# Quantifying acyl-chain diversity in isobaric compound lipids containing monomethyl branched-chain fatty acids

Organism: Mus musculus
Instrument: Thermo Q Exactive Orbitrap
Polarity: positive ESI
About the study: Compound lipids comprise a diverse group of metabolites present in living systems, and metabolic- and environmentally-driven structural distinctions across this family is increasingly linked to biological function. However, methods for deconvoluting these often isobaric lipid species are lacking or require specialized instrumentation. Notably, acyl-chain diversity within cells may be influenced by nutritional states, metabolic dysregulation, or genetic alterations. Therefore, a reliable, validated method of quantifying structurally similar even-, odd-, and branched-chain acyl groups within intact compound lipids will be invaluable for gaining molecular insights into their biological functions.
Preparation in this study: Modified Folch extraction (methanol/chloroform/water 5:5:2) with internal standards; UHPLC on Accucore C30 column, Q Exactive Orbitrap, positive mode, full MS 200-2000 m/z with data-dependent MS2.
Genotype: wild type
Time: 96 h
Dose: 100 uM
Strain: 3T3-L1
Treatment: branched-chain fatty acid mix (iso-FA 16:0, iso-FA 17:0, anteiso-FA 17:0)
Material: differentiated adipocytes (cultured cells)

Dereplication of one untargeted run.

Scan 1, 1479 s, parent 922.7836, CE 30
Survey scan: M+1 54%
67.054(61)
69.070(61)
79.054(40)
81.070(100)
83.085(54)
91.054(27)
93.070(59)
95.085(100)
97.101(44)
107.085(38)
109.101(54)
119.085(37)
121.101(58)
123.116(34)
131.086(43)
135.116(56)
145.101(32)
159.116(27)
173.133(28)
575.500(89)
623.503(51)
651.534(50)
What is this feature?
Assigned ions: 575.500 C37H67O4+, 95.085 C7H11+, 81.070 C6H9+. Composition C59H104NO6+; not identified further. Estimated probability 0.99.

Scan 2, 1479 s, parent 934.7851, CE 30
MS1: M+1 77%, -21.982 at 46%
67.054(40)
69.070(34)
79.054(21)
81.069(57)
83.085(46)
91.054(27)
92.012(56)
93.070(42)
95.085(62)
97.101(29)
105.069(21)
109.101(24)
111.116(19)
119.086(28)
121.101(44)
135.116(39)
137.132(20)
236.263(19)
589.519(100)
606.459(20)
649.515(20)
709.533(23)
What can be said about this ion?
Likely formula C60H100O6 ([M+NH4]+, ion C60H104NO6+). Estimated probability 0.98.

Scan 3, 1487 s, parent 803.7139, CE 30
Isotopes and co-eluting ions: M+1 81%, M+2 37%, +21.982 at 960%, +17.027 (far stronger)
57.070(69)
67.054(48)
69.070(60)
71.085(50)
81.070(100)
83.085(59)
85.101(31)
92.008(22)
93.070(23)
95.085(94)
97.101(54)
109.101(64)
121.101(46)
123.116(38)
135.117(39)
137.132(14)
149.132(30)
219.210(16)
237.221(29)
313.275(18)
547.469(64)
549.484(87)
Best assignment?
Likely formula C51H94O6 ([M+H]+, ion C51H95O6+). Estimated probability 0.96.

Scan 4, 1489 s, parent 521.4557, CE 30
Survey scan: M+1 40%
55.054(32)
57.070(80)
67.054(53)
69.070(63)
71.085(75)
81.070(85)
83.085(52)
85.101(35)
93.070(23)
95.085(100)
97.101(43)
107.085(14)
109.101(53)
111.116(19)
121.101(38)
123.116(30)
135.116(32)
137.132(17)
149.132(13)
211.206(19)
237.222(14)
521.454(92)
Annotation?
Assigned ions: 95.085 C7H11+, 81.070 C6H9+. Composition C33H61O4+; not identified further. Estimated probability 0.99.

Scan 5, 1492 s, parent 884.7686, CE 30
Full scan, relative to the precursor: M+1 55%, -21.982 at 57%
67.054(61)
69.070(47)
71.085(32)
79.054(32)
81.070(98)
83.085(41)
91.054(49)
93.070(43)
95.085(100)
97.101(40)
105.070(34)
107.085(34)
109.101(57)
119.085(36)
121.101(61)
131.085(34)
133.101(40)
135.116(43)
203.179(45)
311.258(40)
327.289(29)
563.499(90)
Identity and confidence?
Level 3: TG 53:5 | C56H98O6 | [M+NH4]+. Sum composition; the individual chains are not resolved.

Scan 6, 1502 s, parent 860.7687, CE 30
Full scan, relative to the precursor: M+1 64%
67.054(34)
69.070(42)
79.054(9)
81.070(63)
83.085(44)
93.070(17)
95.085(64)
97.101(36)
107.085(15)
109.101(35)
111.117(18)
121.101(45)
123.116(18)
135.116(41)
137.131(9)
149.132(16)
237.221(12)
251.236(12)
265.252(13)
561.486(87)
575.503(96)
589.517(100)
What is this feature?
triacylglycerol; TG 51:3; C54H98O6; [M+NH4]+. Sum composition; the individual chains are not resolved.

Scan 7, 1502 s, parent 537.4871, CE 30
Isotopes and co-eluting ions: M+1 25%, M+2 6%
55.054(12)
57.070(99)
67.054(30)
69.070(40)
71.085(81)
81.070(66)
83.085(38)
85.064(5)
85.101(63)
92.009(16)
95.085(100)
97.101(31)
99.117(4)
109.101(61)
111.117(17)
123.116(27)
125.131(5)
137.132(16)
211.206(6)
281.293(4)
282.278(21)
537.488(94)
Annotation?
Composition C34H65O4+; not identified further. Estimated probability 1.00.

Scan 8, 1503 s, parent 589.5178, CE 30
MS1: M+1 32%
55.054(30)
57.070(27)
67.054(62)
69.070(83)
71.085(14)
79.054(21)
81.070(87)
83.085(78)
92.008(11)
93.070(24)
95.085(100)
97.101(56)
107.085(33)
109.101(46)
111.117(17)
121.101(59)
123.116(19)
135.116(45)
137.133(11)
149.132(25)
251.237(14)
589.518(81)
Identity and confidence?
Composition C38H69O4+; not identified further. Class: Glycerolipids. Estimated probability 0.99.

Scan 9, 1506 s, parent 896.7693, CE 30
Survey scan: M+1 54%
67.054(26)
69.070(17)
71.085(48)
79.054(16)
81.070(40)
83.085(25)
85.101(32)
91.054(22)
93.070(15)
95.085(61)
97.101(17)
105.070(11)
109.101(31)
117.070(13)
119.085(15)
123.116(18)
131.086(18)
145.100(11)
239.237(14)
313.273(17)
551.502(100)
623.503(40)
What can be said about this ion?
Peaks explained: 551.502 C35H67O4+, 95.085 C7H11+, 71.085 C5H11+. Lipid: TG 54:6 (C57H98O6, [M+NH4]+). Sum composition; the individual chains are not resolved.

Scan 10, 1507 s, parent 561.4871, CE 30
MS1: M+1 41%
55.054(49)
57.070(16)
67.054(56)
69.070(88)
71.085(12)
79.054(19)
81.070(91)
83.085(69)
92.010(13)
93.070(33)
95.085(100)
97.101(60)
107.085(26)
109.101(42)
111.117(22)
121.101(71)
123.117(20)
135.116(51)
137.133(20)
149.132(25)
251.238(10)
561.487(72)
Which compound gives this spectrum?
Composition C36H65O4+; not identified further. Class: Glycerolipids. Estimated probability 1.00.

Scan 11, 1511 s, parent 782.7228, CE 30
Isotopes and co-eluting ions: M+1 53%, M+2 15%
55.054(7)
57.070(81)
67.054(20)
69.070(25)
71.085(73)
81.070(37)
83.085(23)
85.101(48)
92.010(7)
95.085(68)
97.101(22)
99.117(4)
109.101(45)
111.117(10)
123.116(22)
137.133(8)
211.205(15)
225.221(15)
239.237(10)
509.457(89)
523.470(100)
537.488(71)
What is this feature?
Lipid: TG 45:0 (C48H92O6, [M+NH4]+). Only the total of carbons and double bonds is known.

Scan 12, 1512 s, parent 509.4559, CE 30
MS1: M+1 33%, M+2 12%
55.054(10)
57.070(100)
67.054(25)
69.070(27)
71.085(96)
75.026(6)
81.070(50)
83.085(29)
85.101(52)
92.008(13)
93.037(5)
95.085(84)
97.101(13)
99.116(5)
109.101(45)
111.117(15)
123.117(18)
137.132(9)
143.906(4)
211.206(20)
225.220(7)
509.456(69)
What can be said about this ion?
Fragment formulas: 95.085 C7H11+, 85.101 C6H13+, 71.085 C5H11+, 57.070 C4H9+. Composition C32H61O4+; not identified further. Class: Glycerolipids. Estimated probability 0.92.

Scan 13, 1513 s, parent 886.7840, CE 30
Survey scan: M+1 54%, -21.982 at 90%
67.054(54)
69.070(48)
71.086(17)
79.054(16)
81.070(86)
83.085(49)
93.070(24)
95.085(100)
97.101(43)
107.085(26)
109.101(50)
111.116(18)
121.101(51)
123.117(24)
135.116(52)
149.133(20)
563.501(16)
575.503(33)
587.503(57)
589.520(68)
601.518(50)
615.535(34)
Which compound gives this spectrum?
Peaks explained: 587.503 C38H67O4+, 95.085 C7H11+, 81.070 C6H9+, 67.054 C5H7+. triacylglycerol; TG 53:4; C56H100O6; [M+NH4]+. Sum composition; the individual chains are not resolved.

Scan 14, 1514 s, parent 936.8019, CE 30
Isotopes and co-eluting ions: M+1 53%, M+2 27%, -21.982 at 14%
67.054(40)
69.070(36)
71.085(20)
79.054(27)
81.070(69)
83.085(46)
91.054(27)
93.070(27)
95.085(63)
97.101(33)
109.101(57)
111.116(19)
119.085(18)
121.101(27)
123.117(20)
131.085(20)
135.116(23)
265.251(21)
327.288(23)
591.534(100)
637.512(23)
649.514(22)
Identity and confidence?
Likely formula C60H102O6 ([M+NH4]+, ion C60H106NO6+). Class: Glycerolipids. Estimated probability 0.99.

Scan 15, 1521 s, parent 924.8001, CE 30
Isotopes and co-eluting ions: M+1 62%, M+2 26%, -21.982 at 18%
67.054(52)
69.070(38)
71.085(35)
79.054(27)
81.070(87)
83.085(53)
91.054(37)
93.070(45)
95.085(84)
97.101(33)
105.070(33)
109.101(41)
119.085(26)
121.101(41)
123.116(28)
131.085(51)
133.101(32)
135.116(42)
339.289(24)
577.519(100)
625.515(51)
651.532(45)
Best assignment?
Composition C59H106NO6+; not identified further. Estimated probability 1.00.

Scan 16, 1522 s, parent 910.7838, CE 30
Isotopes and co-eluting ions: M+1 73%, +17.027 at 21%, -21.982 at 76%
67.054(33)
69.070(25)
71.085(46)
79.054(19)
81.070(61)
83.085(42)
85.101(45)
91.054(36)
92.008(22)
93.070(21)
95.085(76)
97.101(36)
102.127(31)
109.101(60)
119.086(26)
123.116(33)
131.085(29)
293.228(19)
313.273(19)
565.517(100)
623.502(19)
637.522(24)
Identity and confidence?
Composition C58H104NO6+; not identified further. Estimated probability 1.00.

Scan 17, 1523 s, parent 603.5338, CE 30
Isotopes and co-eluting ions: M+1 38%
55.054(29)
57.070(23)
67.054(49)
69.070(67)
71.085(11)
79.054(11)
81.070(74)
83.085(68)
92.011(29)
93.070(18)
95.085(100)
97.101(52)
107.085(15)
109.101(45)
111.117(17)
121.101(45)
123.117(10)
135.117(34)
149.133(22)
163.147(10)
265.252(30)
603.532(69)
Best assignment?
Fragments: 95.085 C7H11+, 81.070 C6H9+. Composition C39H71O4+; not identified further. Estimated probability 1.00.

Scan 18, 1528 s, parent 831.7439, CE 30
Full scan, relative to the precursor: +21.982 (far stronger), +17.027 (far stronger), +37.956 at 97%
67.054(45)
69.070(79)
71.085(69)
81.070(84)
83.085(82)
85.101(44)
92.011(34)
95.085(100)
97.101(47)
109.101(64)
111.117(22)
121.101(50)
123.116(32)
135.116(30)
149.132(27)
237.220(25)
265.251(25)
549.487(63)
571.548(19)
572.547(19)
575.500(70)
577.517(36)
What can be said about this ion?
Ion formula probably C53H99O6+.

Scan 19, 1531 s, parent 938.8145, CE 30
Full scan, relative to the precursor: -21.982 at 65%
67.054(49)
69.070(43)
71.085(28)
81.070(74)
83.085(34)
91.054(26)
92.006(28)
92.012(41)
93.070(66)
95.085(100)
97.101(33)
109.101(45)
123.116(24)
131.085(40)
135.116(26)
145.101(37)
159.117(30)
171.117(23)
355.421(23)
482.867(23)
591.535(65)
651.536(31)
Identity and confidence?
Ion formula probably C60H108NO6+.

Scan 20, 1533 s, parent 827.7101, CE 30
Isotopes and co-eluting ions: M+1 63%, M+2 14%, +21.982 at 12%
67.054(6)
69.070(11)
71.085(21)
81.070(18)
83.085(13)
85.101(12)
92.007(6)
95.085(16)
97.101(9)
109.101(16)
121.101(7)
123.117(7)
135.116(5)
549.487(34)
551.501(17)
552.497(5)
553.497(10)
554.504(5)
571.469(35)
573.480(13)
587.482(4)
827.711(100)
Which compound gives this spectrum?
Likely formula C51H96O6 ([M+Na]+, ion C51H96NaO6+). Estimated probability 0.92.

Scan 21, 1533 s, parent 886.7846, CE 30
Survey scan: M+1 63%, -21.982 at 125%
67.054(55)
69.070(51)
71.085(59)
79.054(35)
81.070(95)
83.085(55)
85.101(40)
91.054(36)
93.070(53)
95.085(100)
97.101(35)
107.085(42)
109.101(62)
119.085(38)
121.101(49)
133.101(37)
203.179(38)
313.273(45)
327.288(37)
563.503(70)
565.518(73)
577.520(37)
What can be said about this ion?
Fragment formulas: 565.518 C36H69O4+, 563.503 C36H67O4+, 109.101 C8H13+, 95.085 C7H11+, 81.070 C6H9+, 71.085 C5H11+. Ion formula probably C56H104NO6+.

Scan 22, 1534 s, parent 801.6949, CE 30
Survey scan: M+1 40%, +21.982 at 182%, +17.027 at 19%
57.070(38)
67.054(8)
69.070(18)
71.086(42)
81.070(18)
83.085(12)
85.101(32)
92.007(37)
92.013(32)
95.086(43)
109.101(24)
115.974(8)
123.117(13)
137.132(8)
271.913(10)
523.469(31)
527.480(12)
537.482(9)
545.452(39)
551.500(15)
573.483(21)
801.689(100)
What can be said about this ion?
Ion formula probably C49H94NaO6+.

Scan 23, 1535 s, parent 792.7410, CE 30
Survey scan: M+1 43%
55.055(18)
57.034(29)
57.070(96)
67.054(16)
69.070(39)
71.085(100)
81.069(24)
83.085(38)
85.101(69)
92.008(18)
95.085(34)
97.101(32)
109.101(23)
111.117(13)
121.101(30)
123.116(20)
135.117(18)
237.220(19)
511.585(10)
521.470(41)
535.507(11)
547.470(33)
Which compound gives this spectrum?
Assigned ions: 85.101 C6H13+, 71.085 C5H11+, 57.070 C4H9+. Likely formula C50H94O5 ([M+NH4]+, ion C50H98NO5+). Class: Glycerolipids. Estimated probability 0.98.

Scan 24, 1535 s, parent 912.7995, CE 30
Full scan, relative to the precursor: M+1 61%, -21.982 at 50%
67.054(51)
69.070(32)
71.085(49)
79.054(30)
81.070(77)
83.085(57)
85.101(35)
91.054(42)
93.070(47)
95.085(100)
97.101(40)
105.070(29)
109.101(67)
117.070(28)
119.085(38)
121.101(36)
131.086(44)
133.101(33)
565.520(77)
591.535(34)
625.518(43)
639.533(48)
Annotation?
Composition C58H106NO6+; not identified further. Estimated probability 0.99.

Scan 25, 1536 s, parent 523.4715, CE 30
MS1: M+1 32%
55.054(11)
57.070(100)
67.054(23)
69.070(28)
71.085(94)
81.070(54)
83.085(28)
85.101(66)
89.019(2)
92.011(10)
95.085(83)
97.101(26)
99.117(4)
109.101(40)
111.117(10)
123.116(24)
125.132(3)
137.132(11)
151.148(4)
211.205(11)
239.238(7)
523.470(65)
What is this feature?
Peaks explained: 71.085 C5H11+, 57.070 C4H9+. Composition C33H63O4+; not identified further. Class: Glycerolipids. Estimated probability 1.00.
